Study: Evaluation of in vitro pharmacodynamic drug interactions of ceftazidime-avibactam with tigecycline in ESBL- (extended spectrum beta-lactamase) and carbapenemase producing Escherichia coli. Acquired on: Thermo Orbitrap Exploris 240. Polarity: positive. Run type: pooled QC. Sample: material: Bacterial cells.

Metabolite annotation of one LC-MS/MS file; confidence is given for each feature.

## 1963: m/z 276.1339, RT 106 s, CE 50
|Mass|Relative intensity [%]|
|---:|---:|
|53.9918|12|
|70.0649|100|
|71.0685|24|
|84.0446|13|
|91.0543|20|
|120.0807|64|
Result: Best ion formula, uncertain: C14H18N3O3+. Class: Carboxylic acids and derivatives.
Peaks:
  m/z 70.0649 C4H8N+
  m/z 84.0446 C4H6NO+
  m/z 91.0543 C7H7+
  m/z 120.0807 C8H10N+

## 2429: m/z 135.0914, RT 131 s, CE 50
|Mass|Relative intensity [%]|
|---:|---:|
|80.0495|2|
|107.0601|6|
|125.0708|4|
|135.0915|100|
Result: The ion is C8H11N2+.
Peaks:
  m/z 80.0495 C5H6N+
  m/z 107.0601 C6H7N2+
  m/z 135.0915 precursor

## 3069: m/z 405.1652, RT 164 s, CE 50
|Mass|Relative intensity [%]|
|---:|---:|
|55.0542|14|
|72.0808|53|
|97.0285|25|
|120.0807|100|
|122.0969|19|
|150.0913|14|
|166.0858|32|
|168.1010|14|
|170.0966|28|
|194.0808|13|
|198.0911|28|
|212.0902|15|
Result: Best ion formula, uncertain: C20H25N2O7+.
Peaks:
  m/z 55.0542 C4H7+
  m/z 72.0808 C4H10N+
  m/z 97.0285 C5H5O2+
  m/z 120.0807 C8H10N+
  m/z 122.0969 C8H12N+
  m/z 150.0913 C9H12NO+
  m/z 166.0858 C9H12NO2+
  m/z 168.1010 C9H14NO2+
  m/z 170.0966 C12H12N+
  m/z 194.0808 C10H12NO3+
  m/z 198.0911 C13H12NO+

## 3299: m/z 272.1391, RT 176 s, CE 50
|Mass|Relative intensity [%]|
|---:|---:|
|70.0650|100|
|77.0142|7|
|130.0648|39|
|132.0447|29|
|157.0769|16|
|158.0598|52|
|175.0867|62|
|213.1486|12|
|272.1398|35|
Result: C15H18N3O2+; most likely C15H17N3O2 as [M+H]+. No structure assigned. Class: Carboxylic acids and derivatives.
Peaks:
  m/z 70.0650 C4H8N+
  m/z 77.0142 C4HN2+
  m/z 130.0648 C9H8N+
  m/z 132.0447 C8H6NO+
  m/z 157.0769 C10H9N2+
  m/z 158.0598 C10H8NO+
  m/z 175.0867 C10H11N2O+
  m/z 272.1398 precursor

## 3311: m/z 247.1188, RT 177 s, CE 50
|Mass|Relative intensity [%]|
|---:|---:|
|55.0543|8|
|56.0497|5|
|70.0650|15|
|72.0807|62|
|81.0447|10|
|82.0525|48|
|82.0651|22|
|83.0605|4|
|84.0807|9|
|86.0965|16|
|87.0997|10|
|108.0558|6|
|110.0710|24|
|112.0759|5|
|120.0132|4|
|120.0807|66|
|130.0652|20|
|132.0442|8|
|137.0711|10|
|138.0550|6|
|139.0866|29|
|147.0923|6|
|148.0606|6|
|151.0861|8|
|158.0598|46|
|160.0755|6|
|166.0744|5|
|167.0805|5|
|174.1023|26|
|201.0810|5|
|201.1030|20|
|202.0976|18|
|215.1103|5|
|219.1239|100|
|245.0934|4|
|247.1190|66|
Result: Best ion formula, uncertain: C12H15N4O2+.
Peaks:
  m/z 55.0543 C4H7+
  m/z 56.0497 C3H6N+
  m/z 70.0650 C4H8N+
  m/z 72.0807 C4H10N+
  m/z 81.0447 C4H5N2+
  m/z 82.0651 C5H8N+
  m/z 83.0605 C4H7N2+
  m/z 84.0807 C5H10N+
  m/z 108.0558 C5H6N3+
  m/z 110.0710 C5H8N3+
  m/z 120.0807 C8H10N+
  m/z 130.0652 C9H8N+
  m/z 132.0442 C8H6NO+
  m/z 137.0711 C7H9N2O+
  m/z 138.0550 C7H8NO2+
  m/z 139.0866 C7H11N2O+
  m/z 147.0923 C9H11N2+
  m/z 151.0861 C8H11N2O+
  m/z 158.0598 C10H8NO+
  m/z 160.0755 C10H10NO+
  m/z 167.0805 C8H11N2O2+
  m/z 174.1023 C10H12N3+
  m/z 202.0976 C11H12N3O+
  m/z 219.1239 C11H15N4O+
  m/z 247.1190 precursor

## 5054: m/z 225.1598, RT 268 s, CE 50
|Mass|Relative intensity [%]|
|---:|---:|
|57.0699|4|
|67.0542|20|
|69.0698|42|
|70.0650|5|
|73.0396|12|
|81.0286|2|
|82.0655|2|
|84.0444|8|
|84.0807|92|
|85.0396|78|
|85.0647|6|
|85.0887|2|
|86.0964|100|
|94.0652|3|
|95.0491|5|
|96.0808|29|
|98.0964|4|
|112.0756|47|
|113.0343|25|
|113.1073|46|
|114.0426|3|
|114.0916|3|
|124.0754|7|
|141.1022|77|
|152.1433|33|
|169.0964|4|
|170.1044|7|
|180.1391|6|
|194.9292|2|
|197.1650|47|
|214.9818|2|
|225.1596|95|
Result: Best ion formula, uncertain: C12H21N2O2+.
Peaks:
  m/z 57.0699 C4H9+
  m/z 67.0542 C5H7+
  m/z 69.0698 C5H9+
  m/z 70.0650 C4H8N+
  m/z 73.0396 C2H5N2O+
  m/z 84.0444 C4H6NO+
  m/z 84.0807 C5H10N+
  m/z 85.0396 C3H5N2O+
  m/z 85.0647 C5H9O+
  m/z 86.0964 C5H12N+
  m/z 95.0491 C6H7O+
  m/z 96.0808 C6H10N+
  m/z 98.0964 C6H12N+
  m/z 112.0756 C6H10NO+
  m/z 113.0343 C4H5N2O2+
  m/z 113.1073 C6H13N2+
  m/z 124.0754 C7H10NO+
  m/z 141.1022 C7H13N2O+
  m/z 152.1433 C10H18N+
  m/z 169.0964 C8H13N2O2+
  m/z 180.1391 C11H18NO+
  m/z 197.1650 C11H21N2O+
  m/z 225.1596 precursor

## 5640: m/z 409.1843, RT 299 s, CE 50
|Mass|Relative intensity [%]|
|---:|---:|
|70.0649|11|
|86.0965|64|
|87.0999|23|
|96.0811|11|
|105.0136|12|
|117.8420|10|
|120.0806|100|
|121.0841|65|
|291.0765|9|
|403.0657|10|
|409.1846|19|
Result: C17H30KN4O5+; most likely C17H30N4O5 as [M+K]+. No structure assigned. Class: Polypeptides. This ion alone may not settle the call.
Peaks:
  m/z 70.0649 C4H8N+
  m/z 86.0965 C5H12N+
  m/z 96.0811 C6H10N+
  m/z 120.0806 C8H10N+
  m/z 409.1846 precursor

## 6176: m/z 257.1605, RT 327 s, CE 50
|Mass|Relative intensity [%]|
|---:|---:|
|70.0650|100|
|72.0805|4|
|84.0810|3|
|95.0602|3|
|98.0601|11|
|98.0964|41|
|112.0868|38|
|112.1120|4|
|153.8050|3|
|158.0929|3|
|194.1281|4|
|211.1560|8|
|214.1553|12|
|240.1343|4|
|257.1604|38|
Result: C11H21N4O3+; most likely C11H20N4O3 as [M+H]+. No structure assigned. Class: Carboxylic acids and derivatives.
Peaks:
  m/z 70.0650 C4H8N+
  m/z 98.0601 C5H8NO+
  m/z 98.0964 C6H12N+
  m/z 112.0868 C5H10N3+
  m/z 112.1120 C7H14N+
  m/z 194.1281 C10H16N3O+
  m/z 211.1560 C10H19N4O+
  m/z 214.1553 C10H20N3O2+
  m/z 240.1343 C11H18N3O3+
  m/z 257.1604 precursor

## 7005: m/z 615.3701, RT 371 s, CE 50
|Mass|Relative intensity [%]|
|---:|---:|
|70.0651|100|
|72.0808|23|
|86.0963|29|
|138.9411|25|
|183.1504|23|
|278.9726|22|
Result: The ion is C28H51N6O9+. This ion alone may not settle the call.
Peaks:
  m/z 70.0651 C4H8N+
  m/z 72.0808 C4H10N+
  m/z 86.0963 C5H12N+

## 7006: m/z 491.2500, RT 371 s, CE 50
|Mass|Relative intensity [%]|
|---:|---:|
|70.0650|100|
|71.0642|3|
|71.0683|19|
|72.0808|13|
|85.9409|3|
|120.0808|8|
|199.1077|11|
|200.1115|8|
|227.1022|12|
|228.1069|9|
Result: The ion is C24H35N4O7+. Class: Carboxylic acids and derivatives.
Peaks:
  m/z 70.0650 C4H8N+
  m/z 72.0808 C4H10N+
  m/z 120.0808 C8H10N+
  m/z 199.1077 C9H15N2O3+
  m/z 227.1022 C10H15N2O4+
  m/z 228.1069 C7H18NO7+

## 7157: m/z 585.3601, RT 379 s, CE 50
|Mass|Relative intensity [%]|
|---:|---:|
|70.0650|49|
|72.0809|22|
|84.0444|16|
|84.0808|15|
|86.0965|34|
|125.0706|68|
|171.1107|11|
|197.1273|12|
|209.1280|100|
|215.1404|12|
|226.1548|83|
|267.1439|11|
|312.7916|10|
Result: Best formula C27H48N6O8 as [M+H]+; not identified further.
Peaks:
  m/z 70.0650 C4H8N+
  m/z 72.0809 C4H10N+
  m/z 84.0444 C4H6NO+
  m/z 84.0808 C5H10N+
  m/z 86.0965 C5H12N+
  m/z 125.0706 C6H9N2O+
  m/z 209.1280 C11H17N2O2+
  m/z 226.1548 C11H20N3O2+
  m/z 267.1439 C11H23O7+

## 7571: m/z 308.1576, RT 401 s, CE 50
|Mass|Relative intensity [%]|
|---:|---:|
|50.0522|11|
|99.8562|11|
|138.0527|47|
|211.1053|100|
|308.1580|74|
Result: The ion is C13H23N3NaO4+. Class: Carboxylic acids and derivatives.
Chance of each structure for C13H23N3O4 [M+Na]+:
  CC(C)CC(N)C(=O)NCC(=O)N1CCCC1C(=O)O (0.17)
  Ala-Val-Pro, CC(N)C(=O)NC(C(=O)N1CCCC1C(=O)O)C(C)C (0.08)
  Gly-Leu-Pro, CC(C)CC(NC(=O)CN)C(=O)N1CCCC1C(=O)O (0.07)
  Gly-Ile-Pro, CCC(C)C(NC(=O)CN)C(=O)N1CCCC1C(=O)O (0.04)
  not listed (0.64)
Peaks:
  m/z 138.0527 C5H9NNaO2+
  m/z 211.1053 C8H16N2NaO3+
  m/z 308.1580 precursor

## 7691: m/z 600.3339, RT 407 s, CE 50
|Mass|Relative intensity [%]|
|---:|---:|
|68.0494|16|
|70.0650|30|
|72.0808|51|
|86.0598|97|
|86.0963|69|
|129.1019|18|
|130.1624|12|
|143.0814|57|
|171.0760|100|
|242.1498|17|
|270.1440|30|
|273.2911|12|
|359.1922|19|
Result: C26H46N7O9+; most likely C26H45N7O9 as [M+H]+. No structure assigned.
Peaks:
  m/z 68.0494 C4H6N+
  m/z 70.0650 C4H8N+
  m/z 72.0808 C4H10N+
  m/z 86.0598 C4H8NO+
  m/z 86.0963 C5H12N+
  m/z 129.1019 C6H13N2O+
  m/z 143.0814 C6H11N2O2+
  m/z 171.0760 C7H11N2O3+
  m/z 242.1498 C11H20N3O3+
  m/z 270.1440 C12H20N3O4+
  m/z 359.1922 C15H27N4O6+

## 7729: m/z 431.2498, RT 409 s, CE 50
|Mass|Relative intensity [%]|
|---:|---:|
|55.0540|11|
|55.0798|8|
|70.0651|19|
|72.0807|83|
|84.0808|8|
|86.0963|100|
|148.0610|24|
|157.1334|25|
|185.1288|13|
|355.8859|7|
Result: C19H35N4O7+; most likely C19H34N4O7 as [M+H]+. No structure assigned. Class: Polypeptides.
Peaks:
  m/z 55.0540 C4H7+
  m/z 70.0651 C4H8N+
  m/z 72.0807 C4H10N+
  m/z 84.0808 C5H10N+
  m/z 86.0963 C5H12N+
  m/z 148.0610 C5H10NO4+
  m/z 157.1334 C8H17N2O+
  m/z 185.1288 C9H17N2O2+

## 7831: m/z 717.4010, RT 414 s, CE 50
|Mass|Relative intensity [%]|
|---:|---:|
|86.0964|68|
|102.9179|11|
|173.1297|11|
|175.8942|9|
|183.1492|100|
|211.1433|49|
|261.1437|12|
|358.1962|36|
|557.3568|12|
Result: Unassigned.

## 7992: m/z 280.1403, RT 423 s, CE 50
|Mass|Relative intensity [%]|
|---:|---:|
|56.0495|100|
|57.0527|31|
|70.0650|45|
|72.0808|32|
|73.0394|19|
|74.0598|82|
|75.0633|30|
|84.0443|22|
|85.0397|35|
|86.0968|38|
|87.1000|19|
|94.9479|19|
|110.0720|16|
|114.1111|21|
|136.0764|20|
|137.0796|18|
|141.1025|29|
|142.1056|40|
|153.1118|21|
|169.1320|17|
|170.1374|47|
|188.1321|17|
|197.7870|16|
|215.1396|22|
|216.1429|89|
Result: The ion is C12H18N5O3+. This ion alone may not settle the call.
Peaks:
  m/z 56.0495 C3H6N+
  m/z 70.0650 C4H8N+
  m/z 72.0808 C4H10N+
  m/z 73.0394 C2H5N2O+
  m/z 74.0598 C3H8NO+
  m/z 84.0443 C4H6NO+
  m/z 85.0397 C3H5N2O+
  m/z 86.0968 C5H12N+
  m/z 110.0720 C5H8N3+
  m/z 136.0764 C8H10NO+
  m/z 141.1025 C7H13N2O+

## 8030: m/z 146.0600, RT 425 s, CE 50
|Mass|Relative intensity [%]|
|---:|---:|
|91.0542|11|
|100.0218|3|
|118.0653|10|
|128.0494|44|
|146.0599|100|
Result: The ion is C9H8NO+. Possibly formed in the source.
Peaks:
  m/z 91.0542 C7H7+
  m/z 118.0653 C8H8N+
  m/z 128.0494 C9H6N+
  m/z 146.0599 precursor

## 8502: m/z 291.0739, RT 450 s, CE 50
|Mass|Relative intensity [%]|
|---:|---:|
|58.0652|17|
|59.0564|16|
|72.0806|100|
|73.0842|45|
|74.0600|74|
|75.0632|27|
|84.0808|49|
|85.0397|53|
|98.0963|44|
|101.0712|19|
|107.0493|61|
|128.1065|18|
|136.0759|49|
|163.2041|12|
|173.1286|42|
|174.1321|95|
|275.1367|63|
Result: [M+K]+ of C12H16N2O4: Ser-phe, NC(CO)C(=O)NC(Cc1ccccc1)C(=O)O, or an isomer much like it. Class: Carboxylic acids and derivatives. This ion alone may not settle the call.
Peaks:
  m/z 58.0652 C3H8N+
  m/z 72.0806 C4H10N+
  m/z 74.0600 C3H8NO+
  m/z 84.0808 C5H10N+
  m/z 85.0397 C3H5N2O+
  m/z 98.0963 C6H12N+
  m/z 101.0712 C4H9N2O+
  m/z 107.0493 C7H7O+
  m/z 128.1065 C7H14NO+
  m/z 136.0759 C8H10NO+
